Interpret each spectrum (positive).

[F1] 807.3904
55.055(8) = C4H7+
70.066(95) = C4H8N+
72.081(88) = C4H10N+
84.045(10) = C4H6NO+
84.081(33) = C5H10N+
86.097(100) = C5H12N+
97.028(7) = C5H5O2+
102.055(11) = C4H8NO2+
110.071(21) = C5H8N3+
116.071(28) = C5H10NO2+
120.081(80) = C8H10N+
129.102(6) = C6H13N2O+
130.050(24) = C5H8NO3+
136.076(10) = C8H10NO+
147.077(55) = C5H11N2O3+
173.056(12) = C6H9N2O4+
187.071(6) = C7H11N2O4+
187.108(7) = C8H15N2O3+
215.139(8) = C10H19N2O3+
219.150(24) = C13H19N2O+
243.135(11)
260.160(26)
263.102(9) = C13H15N2O4+
302.099(20)
303.169(6)
354.365(6)
540.538(6)
603.610(6)
ID: C36H55N8O13+; most likely C36H54N8O13 as [M+H]+. No structure assigned. RT = 137 s

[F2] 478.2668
70.065(13) = C4H8N+
72.081(9) = C4H10N+
83.061(7) = C4H7N2+
84.045(39) = C4H6NO+
84.081(4) = C5H10N+
86.097(24) = C5H12N+
89.071(9) = C3H9N2O+
101.071(100) = C4H9N2O+
102.074(3)
120.081(99) = C8H10N+
121.084(6)
132.102(14) = C6H14NO2+
183.077(7) = C8H11N2O3+
191.118(37) = C11H15N2O+
196.144(4)
197.129(21) = C10H17N2O2+
200.103(15) = C8H14N3O3+
219.113(23) = C12H15N2O2+
236.139(4)
242.150(62) = C11H20N3O3+
243.133(40) = C11H19N2O4+
243.154(5)
244.137(4)
260.160(21) = C11H22N3O4+
261.163(4)
347.172(13) = C17H23N4O4+
379.196(4)
478.264(8) = precursor
ID: C23H36N5O6+; most likely C23H35N5O6 as [M+H]+. No structure assigned. RT = 137 s.
Candidates for C23H35N5O6 [M+H]+, with the chance of each: 0.13 CC(C)CC(NC(=O)C(CCC(N)=O)NC(=O)C(C)NC(=O)C(N)Cc1ccccc1)C(=O)O (in silico); 0.87 something else

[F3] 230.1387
67.055(2)
70.065(3)
72.081(5) = C4H10N+
76.040(5) = C2H6NO2+
81.070(18) = C6H9+
86.097(3)
99.081(100) = C6H11O+
100.084(7)
109.101(22) = C8H13+
133.101(9) = C10H13+ loss of CH7NO4
137.096(3)
147.117(2)
151.112(7) = C10H15O+ loss of CH5NO3
156.066(6) = C7H10NO3+ loss of C4H10O
166.123(4) = C10H16NO+ loss of CH2O2 + H2O
173.117(5) = C9H17O3+ loss of C2H3NO
193.122(3)
211.133(3)
212.128(12) = C11H18NO3+ loss of H2O
230.139(19) = precursor
ID: The ion is C11H20NO4+. Class: Carboxylic acids and derivatives. RT = 138 s

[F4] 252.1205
57.070(1) = C4H9+
59.050(1) = C3H7O+
69.070(1) = C5H9+
70.066(3) = C4H8N+
72.081(1) = C4H10N+
81.070(2) = C6H9+
84.081(3) = C5H10N+
86.097(4) = C5H12N+
87.044(1) = C4H7O2+
91.054(1) = C7H7+
98.022(1) = C2H5NNaO2+
104.107(13) = C5H14NO+
107.086(1) = C8H11+
109.076(1)
110.071(1)
120.081(2) = C8H10N+
121.065(1) = C8H9O+
132.102(2) = C6H14NO2+
144.081(9) = C10H10N+
148.112(2) = C10H14N+
179.071(1) = C10H11O3+ loss of CH8NNaO
192.102(2) = C11H14NO2+ loss of H5NaO2
209.130(1)
210.111(1) = C9H17NNaO3+ loss of C2H2O
234.022(1)
234.149(2)
235.107(5)
252.121(100) = precursor
ID: The ion is C11H19NNaO4+. Class: Carboxylic acids and derivatives. This ion alone may not settle the call. RT = 138 s

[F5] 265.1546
55.055(5) = C4H7+
70.065(2)
72.081(100) = C4H10N+
73.084(4)
86.097(3)
87.044(3)
100.076(47) = C5H10NO+
107.049(12) = C7H7O+
118.086(19) = C5H12NO2+
120.081(17) = C8H10N+
144.081(6) = C10H10N+
145.029(2)
147.044(2)
166.086(15) = C9H12NO2+ loss of C5H9NO
177.055(10) = C10H9O3+ loss of C4H12N2
219.092(2)
224.109(2)
265.156(4) = precursor
ID: C14H21N2O3+; most likely C14H20N2O3 as [M+H]+. No structure assigned. Class: Carboxylic acids and derivatives. RT = 141 s.
Candidates for C14H20N2O3 [M+H]+, with the chance of each: 0.39 Valylphenylalanine, CC(C)C(N)C(=O)NC(Cc1ccccc1)C(=O)O; 0.61 something else

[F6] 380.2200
56.050(3)
69.070(3)
70.065(24) = C4H8N+
72.081(11) = C4H10N+
74.060(12) = C3H8NO+
84.045(6) = C4H6NO+
84.081(11) = C5H10N+
86.097(56) = C5H12N+
87.100(4)
101.071(15) = C4H9N2O+
110.071(4) = C5H8N3+
116.071(6) = C5H10NO2+
120.044(36) = C7H6NO+
120.081(20) = C8H10N+
123.044(3)
129.102(3)
130.086(3)
142.123(11) = C8H16NO+
143.118(5) = C7H15N2O+
166.086(10) = C9H12NO2+
187.144(100) = C9H19N2O2+
188.148(10)
215.139(24) = C10H19N2O3+
221.129(16) = C12H17N2O2+
243.134(3)
249.124(3)
267.134(7) = C13H19N2O4+
380.216(4) = precursor
ID: C19H30N3O5+; most likely C19H29N3O5 as [M+H]+. No structure assigned. Class: Polypeptides. RT = 142 s.
Candidates for C19H29N3O5 [M+H]+, with the chance of each: 0.44 Thr-Ile-Phe, CCC(C)C(NC(=O)C(N)C(C)O)C(=O)NC(Cc1ccccc1)C(=O)O; 0.07 Thr-Leu-Phe, CC(C)CC(NC(=O)C(N)C(C)O)C(=O)NC(Cc1ccccc1)C(=O)O; 0.49 something else

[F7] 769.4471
70.065(47) = C4H8N+
72.081(23) = C4H10N+
86.097(4)
143.118(6) = C7H15N2O+
159.113(5) = C7H15N2O2+
169.134(5) = C9H17N2O+
171.113(13) = C8H15N2O2+
183.149(16) = C10H19N2O+
197.129(4)
203.103(100) = C8H15N2O4+
204.106(7)
211.144(11) = C11H19N2O2+
240.134(24) = C11H18N3O3+
241.138(3)
258.145(7) = C11H20N3O4+
310.211(2)
311.207(4)
329.219(3)
339.203(7)
413.240(14)
414.242(3)
ID: C35H61N8O11+; most likely C35H60N8O11 as [M+H]+. No structure assigned. Class: Polypeptides. RT = 142 s

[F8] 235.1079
145.028(5) = C9H5O2+ loss of C3H10N2O
147.092(10) = C9H11N2+ loss of C3H4O3
161.108(3) = C10H13N2+ loss of C2H2O3
173.071(2)
177.055(20) = C10H9O3+ loss of C2H6N2
189.102(11) = C11H13N2O+ loss of CH2O2
190.106(2)
191.082(46) = C10H11N2O2+ loss of C2H4O
192.085(5)
195.065(2)
217.097(64) = C12H13N2O2+ loss of H2O
218.101(10)
235.108(100) = precursor
ID: The ion is C12H15N2O3+. RT = 144 s

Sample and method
Sample origin: Mus musculus
Instrument: QExactive
Study design: Male DBA/2J mice were treated chronically with paroxetine, an SSRI antidepressant, or vehicle for two weeks. Fecal pellets were collected after 1 and 2 weeks to test how the drug changes the fecal metabolome, especially bile acids.
Material: feces
Strain: DBA/2J
Time: 1 week
Project: Mouse Paroxetine administration
